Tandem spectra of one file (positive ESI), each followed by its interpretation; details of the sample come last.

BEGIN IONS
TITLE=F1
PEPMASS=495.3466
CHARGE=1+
69.0702 782 C5H9+
95.0855 448 C7H11+
107.0855 475 C8H11+
123.1167 363
125.0597 383 C7H9O2+
135.1167 678
137.1324 420 C10H17+
149.1325 999 C11H17+
427.2835 373 C27H39O4+ (loss of C5H8)
495.3453 941 C32H47O4+ (precursor)
END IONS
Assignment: The ion is C32H47O4+. Class: Prenol lipids. Estimated probability 0.99. tR 7.5 min.

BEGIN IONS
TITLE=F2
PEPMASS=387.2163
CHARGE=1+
69.0702 329 C5H9+
85.0285 999 C4H5O2+
95.0855 227 C7H11+
123.1167 288
135.1169 313
205.0862 190 C12H13O3+ (loss of C11H18O2)
247.0966 280 C14H15O4+ (loss of C9H16O)
263.0914 367 C14H15O5+ (loss of C9H16)
369.2052 295 C23H29O4+ (loss of H2O)
387.2109 368
END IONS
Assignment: The ion is C23H31O5+. Estimated probability 0.99. tR 7.6 min.

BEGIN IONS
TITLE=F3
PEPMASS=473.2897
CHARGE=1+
69.0702 213 C5H9+
95.0856 226 C7H11+
135.1168 397
191.0314 256
193.0497 193 C10H9O4+
249.1120 275 C14H17O4+
273.1485 281 C17H21O3+
291.1590 999 C17H23O4+ (loss of C11H18O2)
333.1696 794 C19H25O5+ (loss of C9H16O)
455.2779 240 C28H39O5+ (loss of H2O)
END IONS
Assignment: The ion is C28H41O6+. Estimated probability 0.99. tR 7.6 min.

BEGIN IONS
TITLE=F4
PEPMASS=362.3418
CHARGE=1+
55.0547 76 C4H7+
69.0702 47 C5H9+
70.0655 184 C4H8N+
72.0811 638 C4H10N+
83.0856 36 C6H11+
98.0601 360 C5H8NO+
140.1071 47 C8H14NO+
154.1226 43 C9H16NO+
168.1382 37 C10H18NO+ (loss of C14H26)
362.3419 999 C24H44NO+ (precursor)
END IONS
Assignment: The ion is C24H44NO+. Class: Pyrrolidines. Estimated probability 0.97. tR 7.6 min.

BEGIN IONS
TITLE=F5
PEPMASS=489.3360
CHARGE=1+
69.0702 765 C5H9+
81.0701 374 C6H9+
93.0700 316 C7H9+
95.0857 571 C7H11+
107.0857 470 C8H11+
121.1013 410
123.1166 319
135.1167 524
173.1326 316 C13H17+
489.3372 999 C33H45O3+ (precursor)
END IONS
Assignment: Best ion formula, uncertain: C33H45O3+. Estimated probability 0.69. tR 7.7 min.

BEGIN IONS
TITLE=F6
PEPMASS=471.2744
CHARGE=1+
57.0704 52 C4H9+
69.0703 133 C5H9+
81.0701 115 C6H9+
95.0856 158 C7H11+
123.1169 61
137.1325 164 C10H17+
247.0965 999 C14H15O4+
257.1165 41 C16H17O3+
259.0969 40
301.1434 161 C18H21O4+ (loss of C10H18O2)
END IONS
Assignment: Best ion formula, uncertain: C28H39O6+. Estimated probability 0.62. tR 7.8 min.

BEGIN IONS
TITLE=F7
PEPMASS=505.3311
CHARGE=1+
69.0702 102 C5H9+
93.0699 311 C7H9+
95.0855 67 C7H11+
107.0855 688 C8H11+
123.1168 63
125.0597 60 C7H9O2+
135.1168 664
247.0965 999 C14H15O4+
341.2112 148 C22H29O3+ (loss of C11H16O)
371.2214 152 C23H31O4+ (loss of C10H14)
END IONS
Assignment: Level 4: C33H45O4+. tR 7.8 min.

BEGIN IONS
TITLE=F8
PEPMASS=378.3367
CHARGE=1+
55.0547 39
69.0702 36
70.0655 198 C4H8N+
72.0811 999 C4H10N+
81.0700 32
95.0855 40 C7H11+
98.0601 110 C5H8NO+
292.2635 35
378.3367 602 C24H44NO2+ (precursor)
END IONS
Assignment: Likely formula C24H43NO2 ([M+H]+, ion C24H44NO2+). Estimated probability 0.73. tR 7.9 min.

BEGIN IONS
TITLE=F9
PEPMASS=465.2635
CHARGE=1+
69.0702 438 C5H9+
81.0701 132 C6H9+
95.0855 172 C7H11+
121.1012 270
123.1168 226
135.1167 290
419.2568 152
437.2687 141 C28H37O4+ (loss of CO)
447.2519 483 C29H35O4+ (loss of H2O)
465.2640 999 C29H37O5+ (precursor)
END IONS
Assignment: Best ion formula, uncertain: C29H37O5+. Estimated probability 0.80. tR 7.9 min.

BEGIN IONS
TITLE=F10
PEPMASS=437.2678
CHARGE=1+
69.0702 433 C5H9+
83.0493 298 C5H7O+
95.0855 332 C7H11+
107.0855 504 C8H11+
125.0596 313 C7H9O2+
135.1167 410
211.1480 453 C16H19+
213.1636 302 C16H21+
419.2578 479 C28H35O3+ (loss of H2O)
437.2664 999 C28H37O4+ (precursor)
END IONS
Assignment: The ion is best explained as C28H37O4+. tR 7.9 min.

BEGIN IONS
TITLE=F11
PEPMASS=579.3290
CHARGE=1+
205.0833 361 C10H14NaO3+
271.0944 677 C14H16NaO4+
287.0889 440 C14H16NaO5+
313.1416 153 C17H22NaO4+
355.1498 124
369.1684 136 C20H26NaO5+
423.2141 519 C24H32NaO5+ (loss of C9H16O2)
449.2666 382 C27H38NaO4+ (loss of C6H10O3)
477.2574 179
579.3283 999 C33H48NaO7+ (precursor)
END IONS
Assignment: Likely formula C33H48O7 ([M+Na]+, ion C33H48NaO7+). Estimated probability 0.93. tR 8.0 min.

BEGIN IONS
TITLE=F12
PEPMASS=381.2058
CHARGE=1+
69.0702 493 C5H9+
119.0856 218 C9H11+
133.1012 215
193.0496 188 C10H9O4+ (loss of C14H20)
219.0653 332 C12H11O4+ (loss of C12H18)
247.0966 175 C14H15O4+ (loss of C10H14)
271.0963 299 C16H15O4+ (loss of C8H14)
313.1435 410 C19H21O4+ (loss of C5H8)
325.1432 338 C20H21O4+ (loss of C4H8)
381.2059 999 C24H29O4+ (precursor)
END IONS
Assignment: Best ion formula, uncertain: C24H29O4+. Estimated probability 0.56. tR 8.0 min.

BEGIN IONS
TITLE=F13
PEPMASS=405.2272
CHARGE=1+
69.0702 223 C5H9+
71.0494 89 C4H7O+
85.0285 999 C4H5O2+
123.1167 106
135.1168 87
163.0754 115 C10H11O2+
181.0861 222 C10H13O3+
197.0445 167 C9H9O5+
205.0860 101 C12H13O3+
335.1854 127 C19H27O5+ (loss of C4H6O)
END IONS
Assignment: The ion is C23H33O6+. Estimated probability 0.99. tR 8.0 min.

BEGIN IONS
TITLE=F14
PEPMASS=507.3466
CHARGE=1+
69.0702 937 C5H9+
81.0700 904 C6H9+
95.0855 999 C7H11+
107.0855 347 C8H11+
135.1168 529
137.1325 628 C10H17+
149.1326 356 C11H17+
353.2113 706 C23H29O3+ (loss of C10H18O)
489.3360 550 C33H45O3+ (loss of H2O)
507.3487 651 C33H47O4+ (precursor)
END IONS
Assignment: The ion is C33H47O4+. Estimated probability 0.99. tR 8.1 min.

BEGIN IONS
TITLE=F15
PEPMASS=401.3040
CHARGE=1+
69.0703 155 C5H9+
95.0857 105 C7H11+
133.0647 110 C9H9O+
145.0648 128 C10H9O+
147.0806 187 C10H11O+
151.0390 750 C8H7O3+
161.0598 157 C10H9O2+
165.0548 136 C9H9O3+
175.0753 164 C11H11O2+
383.2945 999 C26H39O2+ (loss of H2O)
END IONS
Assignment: Level 3: related to the [M+H]+ ion of Ginkgolic acid ii, CCCCCCC=CCCCCCCCCCc1cccc(O)c1C(=O)O, with +C2H2 (+26.0157 Da). Formula C26H40O3, [M+H]+. The link is tentative. tR 8.2 min.

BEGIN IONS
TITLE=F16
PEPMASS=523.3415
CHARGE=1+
69.0702 109 C5H9+
71.0495 308 C4H7O+
81.0701 370 C6H9+
95.0856 373 C7H11+
107.0857 76 C8H11+
135.1168 153
137.1326 257 C10H17+
153.1275 682 C10H17O+
247.0966 999 C14H15O4+
387.2169 83 C23H31O5+ (loss of C10H16)
END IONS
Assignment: Level 4: C33H47O5+. tR 8.2 min.

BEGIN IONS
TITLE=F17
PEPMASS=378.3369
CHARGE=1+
57.0704 67 C4H9+
67.0547 80 C5H7+
72.0811 999 C4H10N+
81.0701 94 C6H9+
95.0856 98 C7H11+
98.0601 199 C5H8NO+
121.1011 87
154.1228 108 C9H16NO+
360.3264 89 C24H42NO+ (loss of H2O)
378.3368 920 C24H44NO2+ (precursor)
END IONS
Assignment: Likely formula C24H43NO2 ([M+H]+, ion C24H44NO2+). Estimated probability 0.72. tR 8.2 min.

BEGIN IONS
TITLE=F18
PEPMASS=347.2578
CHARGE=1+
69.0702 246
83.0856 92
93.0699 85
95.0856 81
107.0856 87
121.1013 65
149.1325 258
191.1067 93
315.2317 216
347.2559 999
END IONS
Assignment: No confident match or formula. tR 8.4 min.

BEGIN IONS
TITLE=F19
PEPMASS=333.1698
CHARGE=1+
135.1167 135
203.1430 133 C14H19O+ (loss of C5H6O4)
245.1536 247 C16H21O2+ (loss of C3H4O3)
255.1380 145 C17H19O2+ (loss of C2H6O3)
271.1692 147 C18H23O2+ (loss of CH2O3)
273.1485 458 C17H21O3+ (loss of C2H4O2)
287.1641 119 C18H23O3+ (loss of CH2O2)
291.1591 999 C17H23O4+ (loss of C2H2O)
315.1590 208 C19H23O4+ (loss of H2O)
333.1697 546 C19H25O5+ (precursor)
END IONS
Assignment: The ion is C19H25O5+. Estimated probability 1.00. tR 8.5 min.

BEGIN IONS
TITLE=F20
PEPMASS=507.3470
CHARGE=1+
69.0702 145 C5H9+
81.0701 135 C6H9+
93.0700 141 C7H9+
95.0855 171 C7H11+
107.0856 296 C8H11+
135.1168 999
193.0495 220 C10H9O4+
247.0965 144 C14H15O4+
249.1123 218 C14H17O4+
507.3483 310 C33H47O4+ (precursor)
END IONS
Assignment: Level 4: C33H47O4+. tR 8.5 min.

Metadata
Source given for the study: environmental samples
MS platform: Q Exactive
Preparation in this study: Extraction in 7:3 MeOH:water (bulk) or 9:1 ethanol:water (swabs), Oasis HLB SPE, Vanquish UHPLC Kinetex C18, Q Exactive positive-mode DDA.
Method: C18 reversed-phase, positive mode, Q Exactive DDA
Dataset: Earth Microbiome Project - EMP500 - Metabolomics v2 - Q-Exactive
